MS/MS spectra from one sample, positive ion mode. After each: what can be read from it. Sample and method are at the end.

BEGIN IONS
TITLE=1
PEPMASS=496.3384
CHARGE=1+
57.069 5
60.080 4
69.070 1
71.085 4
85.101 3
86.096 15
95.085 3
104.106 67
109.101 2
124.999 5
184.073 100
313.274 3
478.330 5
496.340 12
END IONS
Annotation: [M+H]+ of LPC 16:0, C24H50NO7P (rule-based lipid annotation). Elutes at 14.4 min.
Assigned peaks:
- 496.340 C24H51NO7P+ (precursor)
- 184.073 C5H15NO4P+
- 124.999 C2H6O4P+
- 104.106 C5H14NO+
- 86.096 C5H12N+
- 60.080 C3H10N+
- 57.069 C4H9+

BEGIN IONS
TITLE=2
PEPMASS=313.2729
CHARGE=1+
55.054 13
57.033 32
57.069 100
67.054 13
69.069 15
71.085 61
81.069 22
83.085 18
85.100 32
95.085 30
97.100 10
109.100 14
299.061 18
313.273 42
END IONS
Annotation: Composition C19H37O3+; not identified further. Estimated probability 1.00. Elutes at 14.4 min.
Assigned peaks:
- 313.273 C19H37O3+ (precursor)
- 109.100 C8H13+
- 97.100 C7H13+
- 95.085 C7H11+
- 85.100 C6H13+
- 83.085 C6H11+
- 81.069 C6H9+
- 71.085 C5H11+
- 69.069 C5H9+
- 67.054 C5H7+
- 57.069 C4H9+
- 57.033 C3H5O+
- 55.054 C4H7+

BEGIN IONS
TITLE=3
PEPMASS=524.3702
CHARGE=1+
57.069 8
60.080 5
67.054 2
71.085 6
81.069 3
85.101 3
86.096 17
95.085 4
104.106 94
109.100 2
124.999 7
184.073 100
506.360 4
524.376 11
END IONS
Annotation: [M+H]+ of LPC 18:0, C26H54NO7P (rule-based lipid annotation). Branching and the place of the chain on the backbone are not determined. Elutes at 14.4 min.
Assigned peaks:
- 184.073 C5H15NO4P+
- 124.999 C2H6O4P+
- 104.106 C5H14NO+
- 95.085 C7H11+
- 86.096 C5H12N+
- 71.085 C5H11+
- 60.080 C3H10N+
- 57.069 C4H9+

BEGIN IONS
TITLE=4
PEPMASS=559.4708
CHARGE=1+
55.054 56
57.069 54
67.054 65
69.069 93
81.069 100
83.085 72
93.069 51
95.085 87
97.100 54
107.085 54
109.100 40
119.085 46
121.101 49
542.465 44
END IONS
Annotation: Level 4: C36H63O4+. Elutes at 14.4 min.
Assigned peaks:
- 542.465 C36H62O3+•
- 121.101 C9H13+
- 119.085 C9H11+
- 109.100 C8H13+
- 107.085 C8H11+
- 97.100 C7H13+
- 95.085 C7H11+
- 93.069 C7H9+
- 83.085 C6H11+
- 81.069 C6H9+
- 69.069 C5H9+
- 67.054 C5H7+
- 57.069 C4H9+
- 55.054 C4H7+

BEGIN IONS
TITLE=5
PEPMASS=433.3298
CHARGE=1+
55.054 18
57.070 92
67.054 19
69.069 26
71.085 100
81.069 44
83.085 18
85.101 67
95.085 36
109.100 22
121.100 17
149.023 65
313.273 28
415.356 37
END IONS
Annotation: Composition C27H45O4+; not identified further. Estimated probability 0.97. Elutes at 14.4 min.
Possible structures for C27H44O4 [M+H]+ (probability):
- 0.07 Isolithocholic acid, acetate-methyl ester, COC(=O)CCC(C)C1CCC2C3CCC4CC(OC(C)=O)CCC4(C)C3CCC12C
- 0.05 CC(CC(=O)OCC=CCO)C1CCC2C3CCC4CC(O)CCC4(C)C3CCC12C
- 0.88 not listed
Assigned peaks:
- 149.023 C8H5O3+
- 121.100 C9H13+
- 109.100 C8H13+
- 95.085 C7H11+
- 85.101 C6H13+
- 83.085 C6H11+
- 81.069 C6H9+
- 71.085 C5H11+
- 69.069 C5H9+
- 67.054 C5H7+
- 57.070 C4H9+
- 55.054 C4H7+

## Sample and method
Organism or sample type: Homo sapiens
Mass spectrometer: Orbitrap Fusion Lumos
Material: plasma (NIST SRM 1950)
Extract: cold ethanol protein precipitation
Method: C18 HSS T3, positive mode
Data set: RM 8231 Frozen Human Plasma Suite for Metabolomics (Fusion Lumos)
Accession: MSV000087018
